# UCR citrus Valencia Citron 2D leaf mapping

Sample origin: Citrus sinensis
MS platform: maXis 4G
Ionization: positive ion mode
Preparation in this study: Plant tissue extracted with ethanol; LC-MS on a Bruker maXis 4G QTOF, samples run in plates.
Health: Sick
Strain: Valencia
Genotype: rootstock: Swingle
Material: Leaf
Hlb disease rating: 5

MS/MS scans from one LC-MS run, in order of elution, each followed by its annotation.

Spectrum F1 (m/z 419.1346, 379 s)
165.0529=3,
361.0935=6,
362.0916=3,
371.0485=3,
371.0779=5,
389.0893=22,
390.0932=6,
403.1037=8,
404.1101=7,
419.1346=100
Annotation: C21H23O9+; most likely C21H22O9 as [M+H]+. No structure assigned. Likely class: Flavonoids.
Ranked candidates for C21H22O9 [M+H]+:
- Natsudaidain, COc1ccc(-c2oc3c(OC)c(OC)c(OC)c(OC)c3c(=O)c2O)cc1OC: 7%
- 8-Hydroxy-3,5,7,3',4',5'-hexamethoxyflavone, COc1cc(-c2oc3c(O)c(OC)cc(OC)c3c(=O)c2OC)cc(OC)c1OC: 5%
- COc1cc(-c2oc3cc(OC)c(OC)c(O)c3c(=O)c2OC)cc(OC)c1OC: 4%
- 5-Hydroxy-3,6,7,2',4',5'-hexamethoxyflavone, COc1cc(OC)c(-c2oc3cc(OC)c(OC)c(O)c3c(=O)c2OC)cc1OC: 3%
- other: 81%
Peak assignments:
- 361.0935 C18H17O8+
- 371.0779 C19H15O8+
- 389.0893 C19H17O9+
- 403.1037 C20H19O9+
- 419.1346 C21H23O9+ precursor

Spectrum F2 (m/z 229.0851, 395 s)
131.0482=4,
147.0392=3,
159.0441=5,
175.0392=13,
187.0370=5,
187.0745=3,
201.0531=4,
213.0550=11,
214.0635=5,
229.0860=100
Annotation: C14H13O3+; most likely C14H12O3 as [M+H]+. No structure assigned.
Ranked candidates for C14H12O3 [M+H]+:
- Seselin, CC1(C)C=Cc2c(ccc3ccc(=O)oc23)O1: 19%
- Xanthyletin, CC1(C)C=Cc2cc3ccc(=O)oc3cc2O1: 11%
- other: 70%
Peak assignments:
- 131.0482 C9H7O+
- 159.0441 C10H7O2+
- 175.0392 C10H7O3+
- 187.0745 C12H11O2+
- 201.0531 C12H9O3+
- 213.0550 C13H9O3+
- 229.0860 C14H13O3+ precursor

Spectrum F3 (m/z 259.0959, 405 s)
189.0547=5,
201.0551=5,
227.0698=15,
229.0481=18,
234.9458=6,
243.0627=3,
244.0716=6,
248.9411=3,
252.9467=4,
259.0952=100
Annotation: Ion formula C15H15O4+; adduct and structure open.
Ranked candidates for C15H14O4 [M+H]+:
- 5-Methoxyseselin, COc1cc2c(c3oc(=O)ccc13)C=CC(C)(C)O2: 10%
- Xanthoxyletin, COc1c2c(cc3oc(=O)ccc13)OC(C)(C)C=C2: 6%
- Alloxanthoxyletin, COc1cc2oc(=O)ccc2c2c1C=CC(C)(C)O2: 3%
- other: 81%
Peak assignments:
- 189.0547 C11H9O3+
- 201.0551 C12H9O3+
- 227.0698 C14H11O3+
- 229.0481 C13H9O4+
- 243.0627 C14H11O4+
- 259.0952 C15H15O4+ precursor
